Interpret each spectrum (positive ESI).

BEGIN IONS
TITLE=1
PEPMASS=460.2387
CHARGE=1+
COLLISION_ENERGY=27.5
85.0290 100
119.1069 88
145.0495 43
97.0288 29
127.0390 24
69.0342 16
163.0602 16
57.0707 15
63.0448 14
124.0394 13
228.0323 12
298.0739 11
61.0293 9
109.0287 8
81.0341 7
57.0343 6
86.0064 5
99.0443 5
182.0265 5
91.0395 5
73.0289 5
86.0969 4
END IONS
C18H38NO12+; most likely C18H34O12 as [M+NH4]+. No structure assigned. Estimated probability 0.98.
Candidates for C18H34O12 [M+NH4]+, with the chance of each: 6% CCCCOCCOC1OC(CO)C(OC2OC(CO)C(O)C(O)C2O)C(O)C1O (in silico); 4% CCCCOCCOC1OC(COC2OC(CO)C(O)C(O)C2O)C(O)C(O)C1O (in silico); 90% none of these
Fragment ions: 57.0343 C3H5O+; 57.0707 C4H9+; 61.0293 C2H5O2+; 63.0448 C2H7O2+; 69.0342 C4H5O+; 73.0289 C3H5O2+; 81.0341 C5H5O+; 85.0290 C4H5O2+; 91.0395 C3H7O3+; 97.0288 C5H5O2+; 99.0443 C5H7O2+; 109.0287 C6H5O2+; 119.1069 C6H15O2+; 127.0390 C6H7O3+; 145.0495 C6H9O4+; 163.0602 C6H11O5+

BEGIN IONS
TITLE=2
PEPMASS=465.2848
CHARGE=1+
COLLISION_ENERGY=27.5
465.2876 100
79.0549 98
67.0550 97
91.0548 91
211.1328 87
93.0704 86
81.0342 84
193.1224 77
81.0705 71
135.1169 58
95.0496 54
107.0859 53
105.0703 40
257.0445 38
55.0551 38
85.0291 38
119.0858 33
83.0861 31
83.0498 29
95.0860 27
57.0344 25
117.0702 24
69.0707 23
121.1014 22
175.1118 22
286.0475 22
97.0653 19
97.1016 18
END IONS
Ion formula C26H41O7+; adduct and structure open. Estimated probability 0.96.
Fragment ions: 55.0551 C4H7+; 57.0344 C3H5O+; 67.0550 C5H7+; 69.0707 C5H9+; 79.0549 C6H7+; 81.0342 C5H5O+; 81.0705 C6H9+; 83.0498 C5H7O+; 83.0861 C6H11+; 85.0291 C4H5O2+; 91.0548 C7H7+; 93.0704 C7H9+; 95.0496 C6H7O+; 95.0860 C7H11+; 97.0653 C6H9O+; 97.1016 C7H13+; 105.0703 C8H9+; 107.0859 C8H11+; 117.0702 C9H9+; 119.0858 C9H11+; 121.1014 C9H13+; 135.1169 C10H15+; 175.1118 C12H15O+; 193.1224 C12H17O2+; 211.1328 C12H19O3+; 465.2876 precursor

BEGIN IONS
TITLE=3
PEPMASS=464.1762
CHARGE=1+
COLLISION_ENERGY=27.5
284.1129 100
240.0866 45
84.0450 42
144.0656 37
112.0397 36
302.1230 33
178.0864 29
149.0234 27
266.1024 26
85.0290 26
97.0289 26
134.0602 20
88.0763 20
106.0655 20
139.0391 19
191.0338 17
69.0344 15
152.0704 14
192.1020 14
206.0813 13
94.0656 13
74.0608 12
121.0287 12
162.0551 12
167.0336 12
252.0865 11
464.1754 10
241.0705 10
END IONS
Ion formula C19H30NO12+; adduct and structure open. Estimated probability 0.97.
Fragment ions: 69.0344 C4H5O+; 74.0608 C3H8NO+; 84.0450 C4H6NO+; 85.0290 C4H5O2+; 88.0763 C4H10NO+; 94.0656 C6H8N+; 97.0289 C5H5O2+; 106.0655 C7H8N+; 112.0397 C5H6NO2+; 121.0287 C7H5O2+; 134.0602 C8H8NO+; 139.0391 C7H7O3+; 144.0656 C6H10NO3+; 149.0234 C8H5O3+; 152.0704 C8H10NO2+; 162.0551 C9H8NO2+; 167.0336 C8H7O4+; 178.0864 C10H12NO2+; 191.0338 C10H7O4+; 192.1020 C11H14NO2+; 206.0813 C11H12NO3+; 240.0866 C11H14NO5+; 241.0705 C11H13O6+; 252.0865 C12H14NO5+; 266.1024 C13H16NO5+ (C6H14O7 lost); 284.1129 C13H18NO6+ (C6H12O6 lost); 464.1754 precursor

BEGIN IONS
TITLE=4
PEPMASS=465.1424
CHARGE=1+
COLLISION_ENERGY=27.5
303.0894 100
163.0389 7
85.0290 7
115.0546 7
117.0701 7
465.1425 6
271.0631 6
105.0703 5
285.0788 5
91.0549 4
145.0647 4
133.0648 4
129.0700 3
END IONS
Best formula C19H28O11S as [M+H]+; not identified further.
Fragment ions: 85.0290 C4H5O2+; 91.0549 C7H7+; 105.0703 C8H9+; 115.0546 C9H7+; 117.0701 C9H9+; 145.0647 C10H9O+; 163.0389 C9H7O3+; 271.0631 C12H15O5S+ (C7H14O6 lost); 285.0788 C13H17O5S+ (C6H12O6 lost); 303.0894 C13H19O6S+ (C6H10O5 lost); 465.1425 precursor

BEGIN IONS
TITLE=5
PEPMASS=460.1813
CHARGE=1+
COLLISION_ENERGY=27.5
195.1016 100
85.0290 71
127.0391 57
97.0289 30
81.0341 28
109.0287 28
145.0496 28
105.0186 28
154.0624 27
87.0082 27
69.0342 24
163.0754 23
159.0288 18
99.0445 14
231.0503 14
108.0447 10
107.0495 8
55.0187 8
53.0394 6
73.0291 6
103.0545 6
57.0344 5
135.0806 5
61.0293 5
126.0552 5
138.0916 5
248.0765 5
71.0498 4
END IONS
C20H30NO11+; most likely C20H26O11 as [M+NH4]+. No structure assigned. Estimated probability 1.00.
Candidates for C20H26O11 [M+NH4]+, with the chance of each: 11% C=CCc1cc(OC)c(OC2OC(COC(=O)CC(=O)O)C(O)C(O)C2O)c(OC)c1 (in silico); 89% none of these
Fragment ions: 53.0394 C4H5+; 55.0187 C3H3O+; 57.0344 C3H5O+; 61.0293 C2H5O2+; 69.0342 C4H5O+; 71.0498 C4H7O+; 73.0291 C3H5O2+; 81.0341 C5H5O+; 85.0290 C4H5O2+; 87.0082 C3H3O3+; 97.0289 C5H5O2+; 99.0445 C5H7O2+; 103.0545 C8H7+; 105.0186 C3H5O4+; 107.0495 C7H7O+; 109.0287 C6H5O2+; 127.0391 C6H7O3+; 135.0806 C9H11O+; 145.0496 C6H9O4+; 154.0624 C8H10O3+•; 159.0288 C6H7O5+; 163.0754 C10H11O2+; 195.1016 C11H15O3+; 231.0503 C9H11O7+; 248.0765 C9H14NO7+

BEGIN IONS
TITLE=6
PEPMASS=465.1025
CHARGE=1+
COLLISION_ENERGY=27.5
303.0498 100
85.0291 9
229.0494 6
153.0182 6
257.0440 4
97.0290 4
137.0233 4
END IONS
Hyperoside, C21H20O12, [M+H]+, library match (level 2). SMILES O=c1c(OC2OC(CO)C(O)C(O)C2O)c(-c2ccc(O)c(O)c2)oc2cc(O)cc(O)c12 The spectrum does not separate it from Isoquercitroside (O=c1c(OC2OC(C(O)CO)C(O)C2O)c(-c2ccc(O)c(O)c2)oc2cc(O)cc(O)c12).
Fragment ions: 85.0291 C4H5O2+; 97.0290 C5H5O2+; 137.0233 C7H5O3+; 153.0182 C7H5O4+; 229.0494 C13H9O4+; 257.0440 C14H9O5+; 303.0498 C15H11O7+ (C6H10O5 lost)

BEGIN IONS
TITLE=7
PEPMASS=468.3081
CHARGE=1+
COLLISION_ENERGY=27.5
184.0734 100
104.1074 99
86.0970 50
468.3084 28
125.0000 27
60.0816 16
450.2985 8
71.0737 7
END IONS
Level 3: LPC 14:0 | C22H46NO7P | [M+H]+. Branching and the place of the chain on the backbone are not determined.
Fragment ions: 60.0816 C3H10N+; 86.0970 C5H12N+; 104.1074 C5H14NO+; 125.0000 C2H6O4P+; 184.0734 C5H15NO4P+; 450.2985 C22H45NO6P+ (H2O lost); 468.3084 precursor

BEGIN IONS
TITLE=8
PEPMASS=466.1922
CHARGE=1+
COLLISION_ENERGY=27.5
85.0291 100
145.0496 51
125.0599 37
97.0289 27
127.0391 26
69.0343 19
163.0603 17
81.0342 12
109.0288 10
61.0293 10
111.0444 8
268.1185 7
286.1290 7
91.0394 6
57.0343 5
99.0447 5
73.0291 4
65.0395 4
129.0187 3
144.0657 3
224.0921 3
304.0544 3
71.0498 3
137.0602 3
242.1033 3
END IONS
C19H32NO12+; most likely C19H28O12 as [M+NH4]+. No structure assigned. Estimated probability 0.96.
Fragment ions: 57.0343 C3H5O+; 61.0293 C2H5O2+; 69.0343 C4H5O+; 73.0291 C3H5O2+; 81.0342 C5H5O+; 85.0291 C4H5O2+; 91.0394 C3H7O3+; 97.0289 C5H5O2+; 99.0447 C5H7O2+; 109.0288 C6H5O2+; 111.0444 C6H7O2+; 125.0599 C7H9O2+; 127.0391 C6H7O3+; 145.0496 C6H9O4+; 163.0603 C6H11O5+; 268.1185 C13H18NO5+ (C6H14O7 lost); 286.1290 C13H20NO6+ (C6H12O6 lost)

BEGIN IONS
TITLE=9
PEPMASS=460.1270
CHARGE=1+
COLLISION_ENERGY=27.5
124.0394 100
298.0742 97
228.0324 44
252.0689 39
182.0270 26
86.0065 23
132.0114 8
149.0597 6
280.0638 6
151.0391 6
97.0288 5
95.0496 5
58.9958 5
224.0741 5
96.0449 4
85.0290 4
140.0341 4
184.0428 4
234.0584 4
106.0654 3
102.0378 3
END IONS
C19H26NO10S+; most likely C19H25NO10S as [M+H]+. No structure assigned. Estimated probability 0.97.
Candidates for C19H25NO10S [M+H]+, with the chance of each: 22% C=CC1C(OC2OC(CO)C(O)C(O)C2O)OC=C2C(=O)N3C(CC21)SCC3C(=O)O (in silico); 78% none of these
Fragment ions: 58.9958 C2H3S+; 85.0290 C4H5O2+; 86.0065 C3H4NS+; 95.0496 C6H7O+; 96.0449 C5H6NO+; 97.0288 C5H5O2+; 124.0394 C6H6NO2+; 132.0114 C4H6NO2S+; 140.0341 C6H6NO3+; 149.0597 C9H9O2+; 151.0391 C8H7O3+; 182.0270 C8H8NO2S+; 224.0741 C11H14NO2S+; 228.0324 C9H10NO4S+; 252.0689 C12H14NO3S+; 280.0638 C13H14NO4S+ (C6H12O6 lost); 298.0742 C13H16NO5S+ (C6H10O5 lost)

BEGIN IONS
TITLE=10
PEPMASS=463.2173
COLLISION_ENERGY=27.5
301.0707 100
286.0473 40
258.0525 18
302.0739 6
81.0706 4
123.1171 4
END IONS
Unknown.

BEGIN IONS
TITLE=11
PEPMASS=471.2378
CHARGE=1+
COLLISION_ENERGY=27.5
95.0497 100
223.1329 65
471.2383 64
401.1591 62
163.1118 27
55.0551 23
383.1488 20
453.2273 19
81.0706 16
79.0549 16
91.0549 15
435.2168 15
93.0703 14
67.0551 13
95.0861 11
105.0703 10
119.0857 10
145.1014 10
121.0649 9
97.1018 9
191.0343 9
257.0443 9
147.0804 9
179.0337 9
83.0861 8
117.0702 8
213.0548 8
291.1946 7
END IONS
Ion formula C27H35O7+; adduct and structure open. Estimated probability 0.99.
Fragment ions: 55.0551 C4H7+; 67.0551 C5H7+; 79.0549 C6H7+; 81.0706 C6H9+; 83.0861 C6H11+; 91.0549 C7H7+; 93.0703 C7H9+; 95.0497 C6H7O+; 95.0861 C7H11+; 97.1018 C7H13+; 105.0703 C8H9+; 117.0702 C9H9+; 119.0857 C9H11+; 121.0649 C8H9O+; 145.1014 C11H13+; 147.0804 C10H11O+; 163.1118 C11H15O+; 179.0337 C9H7O4+; 191.0343 C10H7O4+; 213.0548 C13H9O3+; 223.1329 C13H19O3+; 257.0443 C14H9O5+; 383.1488 C22H23O6+ (C5H12O lost); 401.1591 C22H25O7+ (C5H10 lost); 435.2168 C27H31O5+ (2 H2O lost); 453.2273 C27H33O6+ (H2O lost); 471.2383 precursor

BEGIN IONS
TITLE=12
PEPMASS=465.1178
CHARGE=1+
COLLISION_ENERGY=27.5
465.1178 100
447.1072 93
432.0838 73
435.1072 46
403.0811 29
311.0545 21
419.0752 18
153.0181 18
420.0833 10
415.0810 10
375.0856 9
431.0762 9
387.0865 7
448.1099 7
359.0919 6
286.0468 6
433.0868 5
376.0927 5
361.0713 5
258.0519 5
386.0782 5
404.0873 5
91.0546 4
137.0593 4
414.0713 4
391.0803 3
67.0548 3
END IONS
C25H21O9+; most likely C25H20O9 as [M+H]+. No structure assigned. Estimated probability 0.98.
Candidates for C25H20O9 [M+H]+, with the chance of each: 43% COc1cc(C2Oc3c(O)cc(-c4cc(=O)c5c(O)cc(O)cc5o4)cc3C2CO)ccc1O; 57% none of these
Fragment ions: 91.0546 C7H7+; 137.0593 C8H9O2+; 153.0181 C7H5O4+; 359.0919 C22H15O5+ (C3H6O4 lost); 361.0713 C21H13O6+ (C4H8O3 lost); 387.0865 C23H15O6+ (C2H6O3 lost); 403.0811 C23H15O7+ (C2H6O2 lost); 415.0810 C24H15O7+ (CH6O2 lost); 431.0762 C24H15O8+ (CH6O lost); 432.0838 C24H16O8+•; 435.1072 C24H19O8+ (CH2O lost); 447.1072 C25H19O8+ (H2O lost); 465.1178 precursor

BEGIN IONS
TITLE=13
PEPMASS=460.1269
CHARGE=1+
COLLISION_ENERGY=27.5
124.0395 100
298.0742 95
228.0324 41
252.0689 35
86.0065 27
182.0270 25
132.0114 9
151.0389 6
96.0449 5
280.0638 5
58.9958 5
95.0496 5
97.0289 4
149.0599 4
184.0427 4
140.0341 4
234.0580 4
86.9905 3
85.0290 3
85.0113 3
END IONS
Ion formula C19H26NO10S+; adduct and structure open. Estimated probability 0.99.
Fragment ions: 58.9958 C2H3S+; 86.0065 C3H4NS+; 95.0496 C6H7O+; 96.0449 C5H6NO+; 97.0289 C5H5O2+; 124.0395 C6H6NO2+; 132.0114 C4H6NO2S+; 149.0599 C9H9O2+; 151.0389 C8H7O3+; 182.0270 C8H8NO2S+; 228.0324 C9H10NO4S+; 252.0689 C12H14NO3S+; 280.0638 C13H14NO4S+ (C6H12O6 lost); 298.0742 C13H16NO5S+ (C6H10O5 lost)

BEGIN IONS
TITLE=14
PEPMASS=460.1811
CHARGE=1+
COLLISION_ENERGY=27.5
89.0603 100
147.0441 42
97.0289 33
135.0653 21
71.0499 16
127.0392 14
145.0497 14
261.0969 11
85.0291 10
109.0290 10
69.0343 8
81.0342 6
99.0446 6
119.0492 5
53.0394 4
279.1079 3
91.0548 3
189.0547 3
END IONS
C20H30NO11+; most likely C20H26O11 as [M+NH4]+. No structure assigned. Estimated probability 1.00.
Fragment ions: 53.0394 C4H5+; 69.0343 C4H5O+; 71.0499 C4H7O+; 81.0342 C5H5O+; 85.0291 C4H5O2+; 89.0603 C4H9O2+; 97.0289 C5H5O2+; 99.0446 C5H7O2+; 109.0290 C6H5O2+; 119.0492 C8H7O+; 127.0392 C6H7O3+; 135.0653 C5H11O4+; 145.0497 C6H9O4+; 147.0441 C9H7O2+; 261.0969 C11H17O7+ (C9H13NO4 lost)

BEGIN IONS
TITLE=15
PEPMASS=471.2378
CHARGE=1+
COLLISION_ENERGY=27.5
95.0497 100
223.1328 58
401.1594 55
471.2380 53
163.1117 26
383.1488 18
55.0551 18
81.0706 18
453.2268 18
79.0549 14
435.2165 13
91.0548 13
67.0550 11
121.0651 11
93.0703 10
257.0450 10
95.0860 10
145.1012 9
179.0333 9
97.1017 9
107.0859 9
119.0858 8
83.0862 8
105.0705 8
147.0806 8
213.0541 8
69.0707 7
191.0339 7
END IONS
Ion formula C27H35O7+; adduct and structure open. Estimated probability 0.99.
Fragment ions: 55.0551 C4H7+; 67.0550 C5H7+; 69.0707 C5H9+; 79.0549 C6H7+; 81.0706 C6H9+; 83.0862 C6H11+; 91.0548 C7H7+; 93.0703 C7H9+; 95.0497 C6H7O+; 95.0860 C7H11+; 97.1017 C7H13+; 105.0705 C8H9+; 107.0859 C8H11+; 119.0858 C9H11+; 121.0651 C8H9O+; 145.1012 C11H13+; 147.0806 C10H11O+; 163.1117 C11H15O+; 179.0333 C9H7O4+; 191.0339 C10H7O4+; 223.1328 C13H19O3+; 257.0450 C14H9O5+; 383.1488 C22H23O6+ (C5H12O lost); 401.1594 C22H25O7+ (C5H10 lost); 435.2165 C27H31O5+ (2 H2O lost); 453.2268 C27H33O6+ (H2O lost); 471.2380 precursor

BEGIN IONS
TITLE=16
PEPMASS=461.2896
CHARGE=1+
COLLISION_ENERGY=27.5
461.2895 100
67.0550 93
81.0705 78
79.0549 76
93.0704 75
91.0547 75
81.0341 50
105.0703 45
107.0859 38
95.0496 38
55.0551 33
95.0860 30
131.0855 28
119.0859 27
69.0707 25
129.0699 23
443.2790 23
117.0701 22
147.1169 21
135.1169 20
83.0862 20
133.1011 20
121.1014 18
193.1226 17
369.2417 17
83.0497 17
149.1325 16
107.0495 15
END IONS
Ion formula C27H41O6+; adduct and structure open. Estimated probability 0.97.
Fragment ions: 55.0551 C4H7+; 67.0550 C5H7+; 69.0707 C5H9+; 79.0549 C6H7+; 81.0341 C5H5O+; 81.0705 C6H9+; 83.0497 C5H7O+; 83.0862 C6H11+; 91.0547 C7H7+; 93.0704 C7H9+; 95.0496 C6H7O+; 95.0860 C7H11+; 105.0703 C8H9+; 107.0495 C7H7O+; 107.0859 C8H11+; 117.0701 C9H9+; 119.0859 C9H11+; 121.1014 C9H13+; 129.0699 C10H9+; 131.0855 C10H11+; 133.1011 C10H13+; 135.1169 C10H15+; 147.1169 C11H15+; 149.1325 C11H17+; 193.1226 C12H17O2+; 443.2790 C27H39O5+ (H2O lost); 461.2895 precursor

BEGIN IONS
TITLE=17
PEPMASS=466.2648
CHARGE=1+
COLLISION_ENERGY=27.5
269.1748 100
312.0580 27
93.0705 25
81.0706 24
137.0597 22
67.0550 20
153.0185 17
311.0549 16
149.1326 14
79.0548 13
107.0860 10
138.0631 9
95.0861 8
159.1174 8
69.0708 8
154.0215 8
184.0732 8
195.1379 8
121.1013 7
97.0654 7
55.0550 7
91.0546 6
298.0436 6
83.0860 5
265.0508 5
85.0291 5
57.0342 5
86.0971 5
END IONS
C21H40NO10+; most likely C21H36O10 as [M+NH4]+. No structure assigned. Estimated probability 0.94.
Fragment ions: 55.0550 C4H7+; 57.0342 C3H5O+; 67.0550 C5H7+; 69.0708 C5H9+; 79.0548 C6H7+; 81.0706 C6H9+; 83.0860 C6H11+; 85.0291 C4H5O2+; 91.0546 C7H7+; 93.0705 C7H9+; 95.0861 C7H11+; 97.0654 C6H9O+; 107.0860 C8H11+; 121.1013 C9H13+; 137.0597 C8H9O2+; 149.1326 C11H17+; 153.0185 C7H5O4+; 159.1174 C12H15+; 195.1379 C12H19O2+; 269.1748 C15H25O4+ (C6H15NO6 lost)

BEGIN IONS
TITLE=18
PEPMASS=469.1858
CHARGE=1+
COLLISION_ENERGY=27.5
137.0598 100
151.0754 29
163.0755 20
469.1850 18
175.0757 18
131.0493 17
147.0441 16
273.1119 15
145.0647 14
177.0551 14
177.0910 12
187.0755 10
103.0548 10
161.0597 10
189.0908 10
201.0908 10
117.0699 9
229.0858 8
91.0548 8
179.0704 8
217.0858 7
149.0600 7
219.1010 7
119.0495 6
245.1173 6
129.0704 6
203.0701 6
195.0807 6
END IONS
Best ion formula, uncertain: C26H29O8+. Estimated probability 0.76.
Fragment ions: 91.0548 C7H7+; 103.0548 C8H7+; 117.0699 C9H9+; 119.0495 C8H7O+; 129.0704 C10H9+; 131.0493 C9H7O+; 137.0598 C8H9O2+; 145.0647 C10H9O+; 147.0441 C9H7O2+; 149.0600 C9H9O2+; 151.0754 C9H11O2+; 161.0597 C10H9O2+; 163.0755 C10H11O2+; 175.0757 C11H11O2+; 177.0551 C10H9O3+; 177.0910 C11H13O2+; 179.0704 C10H11O3+; 187.0755 C12H11O2+; 189.0908 C12H13O2+; 195.0807 C14H11O+; 201.0908 C13H13O2+; 203.0701 C12H11O3+; 217.0858 C13H13O3+; 229.0858 C14H13O3+; 245.1173 C15H17O3+; 273.1119 C16H17O4+ (C10H12O4 lost); 469.1850 precursor

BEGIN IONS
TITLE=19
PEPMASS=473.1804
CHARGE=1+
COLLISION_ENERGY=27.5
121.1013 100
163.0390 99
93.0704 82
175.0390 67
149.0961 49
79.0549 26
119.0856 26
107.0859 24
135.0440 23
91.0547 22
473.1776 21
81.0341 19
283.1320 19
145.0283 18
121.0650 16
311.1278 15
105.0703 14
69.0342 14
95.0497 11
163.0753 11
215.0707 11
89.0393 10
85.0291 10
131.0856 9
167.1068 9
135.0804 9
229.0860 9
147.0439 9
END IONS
Ion formula C25H29O9+; adduct and structure open. Estimated probability 1.00.
Fragment ions: 69.0342 C4H5O+; 79.0549 C6H7+; 81.0341 C5H5O+; 85.0291 C4H5O2+; 89.0393 C7H5+; 91.0547 C7H7+; 93.0704 C7H9+; 95.0497 C6H7O+; 105.0703 C8H9+; 107.0859 C8H11+; 119.0856 C9H11+; 121.0650 C8H9O+; 121.1013 C9H13+; 131.0856 C10H11+; 135.0440 C8H7O2+; 135.0804 C9H11O+; 145.0283 C9H5O2+; 147.0439 C9H7O2+; 149.0961 C10H13O+; 163.0390 C9H7O3+; 163.0753 C10H11O2+; 167.1068 C10H15O2+; 175.0390 C10H7O3+; 215.0707 C13H11O3+; 229.0860 C14H13O3+; 311.1278 C19H19O4+ (C6H10O5 lost); 473.1776 precursor

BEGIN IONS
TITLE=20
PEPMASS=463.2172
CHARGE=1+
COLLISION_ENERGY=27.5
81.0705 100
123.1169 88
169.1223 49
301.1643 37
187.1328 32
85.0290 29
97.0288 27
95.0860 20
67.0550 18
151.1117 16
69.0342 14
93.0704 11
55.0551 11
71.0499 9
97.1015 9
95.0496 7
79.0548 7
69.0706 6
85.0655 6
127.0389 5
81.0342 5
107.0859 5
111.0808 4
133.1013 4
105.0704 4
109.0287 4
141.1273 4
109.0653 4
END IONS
C21H35O11+; most likely C21H34O11 as [M+H]+. No structure assigned. Estimated probability 0.87.
Candidates for C21H34O11 [M+H]+, with the chance of each: 30% CC1=CCCC(C)CCOC2OC(COC3OCC(O)C(O)C3OC1=O)C(O)C(O)C2O; 15% Urceolide, CC1=CCCC(C)CCOC2OC(COC3OCC(O)(COC1=O)C3O)C(O)C(O)C2O; 9% CC1=CCCC(C)CCOC2OC(COC3OCC(OC1=O)C(O)C3O)C(O)C(O)C2O; 46% none of these
Fragment ions: 55.0551 C4H7+; 67.0550 C5H7+; 69.0342 C4H5O+; 69.0706 C5H9+; 71.0499 C4H7O+; 79.0548 C6H7+; 81.0342 C5H5O+; 81.0705 C6H9+; 85.0290 C4H5O2+; 85.0655 C5H9O+; 93.0704 C7H9+; 95.0496 C6H7O+; 95.0860 C7H11+; 97.0288 C5H5O2+; 97.1015 C7H13+; 105.0704 C8H9+; 107.0859 C8H11+; 111.0808 C7H11O+; 123.1169 C9H15+; 127.0389 C6H7O3+; 133.1013 C10H13+; 151.1117 C10H15O+; 169.1223 C10H17O2+; 187.1328 C10H19O3+; 301.1643 C15H25O6+ (C6H10O5 lost)

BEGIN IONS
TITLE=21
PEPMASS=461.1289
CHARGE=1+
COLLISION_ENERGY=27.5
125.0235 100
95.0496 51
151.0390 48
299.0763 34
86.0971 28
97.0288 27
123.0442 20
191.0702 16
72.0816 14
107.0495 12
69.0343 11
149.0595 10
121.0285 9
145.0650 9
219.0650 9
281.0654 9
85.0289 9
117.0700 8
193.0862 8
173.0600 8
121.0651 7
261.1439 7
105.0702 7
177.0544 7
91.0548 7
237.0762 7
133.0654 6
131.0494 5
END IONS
Level 4: C19H25O13+.
Fragment ions: 69.0343 C4H5O+; 85.0289 C4H5O2+; 91.0548 C7H7+; 95.0496 C6H7O+; 97.0288 C5H5O2+; 105.0702 C8H9+; 107.0495 C7H7O+; 117.0700 C9H9+; 121.0285 C7H5O2+; 121.0651 C8H9O+; 123.0442 C7H7O2+; 125.0235 C6H5O3+; 131.0494 C9H7O+; 133.0654 C9H9O+; 145.0650 C10H9O+; 149.0595 C9H9O2+; 151.0390 C8H7O3+; 173.0600 C11H9O2+; 177.0544 C10H9O3+; 191.0702 C11H11O3+; 193.0862 C11H13O3+; 219.0650 C12H11O4+; 237.0762 C12H13O5+; 281.0654 C13H13O7+ (C6H12O6 lost); 299.0763 C13H15O8+ (C6H10O5 lost)

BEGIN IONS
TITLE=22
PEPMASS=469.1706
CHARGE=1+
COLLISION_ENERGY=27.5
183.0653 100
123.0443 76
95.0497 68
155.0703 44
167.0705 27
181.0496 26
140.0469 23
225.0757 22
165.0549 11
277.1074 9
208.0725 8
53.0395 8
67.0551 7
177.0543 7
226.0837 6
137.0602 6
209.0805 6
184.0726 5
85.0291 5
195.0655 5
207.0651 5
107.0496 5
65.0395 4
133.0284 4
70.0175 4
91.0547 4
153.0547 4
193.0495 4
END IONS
C22H29O11+; most likely C22H28O11 as [M+H]+. No structure assigned. Estimated probability 0.95.
Fragment ions: 53.0395 C4H5+; 65.0395 C5H5+; 67.0551 C5H7+; 85.0291 C4H5O2+; 91.0547 C7H7+; 95.0497 C6H7O+; 107.0496 C7H7O+; 123.0443 C7H7O2+; 133.0284 C8H5O2+; 137.0602 C8H9O2+; 140.0469 C7H8O3+•; 155.0703 C8H11O3+; 165.0549 C9H9O3+; 167.0705 C9H11O3+; 177.0543 C10H9O3+; 181.0496 C9H9O4+; 183.0653 C9H11O4+; 195.0655 C10H11O4+; 207.0651 C11H11O4+; 209.0805 C11H13O4+; 225.0757 C11H13O5+; 277.1074 C15H17O5+ (C7H12O6 lost)

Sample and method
Study organism: Lonicera japonica
Instrument: Q Exactive
Data set: Reference metabolome of Lonicera japonica, several tissues, redundant spectra removed
